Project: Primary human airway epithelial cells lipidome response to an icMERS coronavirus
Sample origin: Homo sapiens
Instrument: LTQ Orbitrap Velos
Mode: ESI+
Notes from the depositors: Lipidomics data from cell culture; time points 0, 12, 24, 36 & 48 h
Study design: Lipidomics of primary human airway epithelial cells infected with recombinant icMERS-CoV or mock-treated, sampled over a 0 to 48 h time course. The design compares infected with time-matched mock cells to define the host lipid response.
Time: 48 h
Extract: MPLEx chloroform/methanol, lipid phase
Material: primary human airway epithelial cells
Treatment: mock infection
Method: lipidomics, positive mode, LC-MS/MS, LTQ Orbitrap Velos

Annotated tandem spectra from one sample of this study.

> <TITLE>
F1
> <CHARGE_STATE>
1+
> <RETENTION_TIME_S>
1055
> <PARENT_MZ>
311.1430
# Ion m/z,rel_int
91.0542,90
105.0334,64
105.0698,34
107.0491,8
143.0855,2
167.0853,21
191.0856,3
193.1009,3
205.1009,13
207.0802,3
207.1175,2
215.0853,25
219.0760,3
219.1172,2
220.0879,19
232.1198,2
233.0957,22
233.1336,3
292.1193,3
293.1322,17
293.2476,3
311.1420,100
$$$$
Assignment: Ion formula C23H19O+; adduct and structure open. (p = 0.97).
Fragment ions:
  91.0542 = C7H7+
  105.0334 = C7H5O+
  105.0698 = C8H9+
  107.0491 = C7H7O+
  167.0853 = C13H11+
  205.1009 = C16H13+
  215.0853 = C17H11+ (loss of C6H8O)
  220.0879 = C16H12O+•
  233.0957 = C17H13O+ (loss of C6H6)
  293.1322 = C23H17+ (loss of H2O)
  311.1420 = precursor

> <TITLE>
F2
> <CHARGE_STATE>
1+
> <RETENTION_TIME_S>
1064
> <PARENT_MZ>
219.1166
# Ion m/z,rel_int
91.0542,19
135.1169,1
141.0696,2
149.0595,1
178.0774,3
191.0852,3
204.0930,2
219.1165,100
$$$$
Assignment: Ion formula probably C17H15+. (p = 0.51).
Fragment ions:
  91.0542 = C7H7+
  141.0696 = C11H9+ (loss of C6H6)
  178.0774 = C14H10+•
  191.0852 = C15H11+ (loss of C2H4)
  204.0930 = C16H12+•
  219.1165 = precursor

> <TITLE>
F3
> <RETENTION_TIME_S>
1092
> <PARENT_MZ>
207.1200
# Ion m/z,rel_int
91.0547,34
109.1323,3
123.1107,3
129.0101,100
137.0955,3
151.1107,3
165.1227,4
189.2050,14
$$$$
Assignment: Not annotated.

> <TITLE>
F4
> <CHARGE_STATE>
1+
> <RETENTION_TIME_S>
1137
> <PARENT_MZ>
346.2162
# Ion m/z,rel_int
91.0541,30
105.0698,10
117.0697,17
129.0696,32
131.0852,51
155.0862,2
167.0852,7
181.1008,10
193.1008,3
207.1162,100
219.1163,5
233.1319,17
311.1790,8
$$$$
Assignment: Ion formula probably C24H28NO+. (p = 0.82).
Fragment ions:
  91.0541 = C7H7+
  105.0698 = C8H9+
  117.0697 = C9H9+
  129.0696 = C10H9+
  131.0852 = C10H11+
  167.0852 = C13H11+
  181.1008 = C14H13+
  207.1162 = C16H15+
  219.1163 = C17H15+
  233.1319 = C18H17+
  311.1790 = C24H23+ (loss of H2O + NH3)

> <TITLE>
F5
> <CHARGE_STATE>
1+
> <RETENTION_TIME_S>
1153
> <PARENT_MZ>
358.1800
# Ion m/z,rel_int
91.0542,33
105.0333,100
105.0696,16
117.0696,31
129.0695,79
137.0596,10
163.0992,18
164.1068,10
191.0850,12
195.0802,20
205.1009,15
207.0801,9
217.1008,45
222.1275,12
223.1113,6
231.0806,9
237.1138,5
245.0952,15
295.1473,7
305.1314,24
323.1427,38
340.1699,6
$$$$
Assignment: Ion formula probably C24H24NO2+. (p = 0.76).
Fragment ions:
  91.0542 = C7H7+
  105.0333 = C7H5O+
  105.0696 = C8H9+
  117.0696 = C9H9+
  129.0695 = C10H9+
  137.0596 = C8H9O2+
  163.0992 = C10H13NO+•
  164.1068 = C10H14NO+
  191.0850 = C15H11+
  195.0802 = C14H11O+
  205.1009 = C16H13+
  207.0801 = C15H11O+
  217.1008 = C17H13+
  222.1275 = C16H16N+
  223.1113 = C16H15O+
  231.0806 = C17H11O+
  245.0952 = C18H13O+
  295.1473 = C23H19+ (loss of CH5NO2)
  305.1314 = C24H17+ (loss of 2 H2O + NH3)
  323.1427 = C24H19O+ (loss of H2O + NH3)
  340.1699 = C24H22NO+ (loss of H2O)
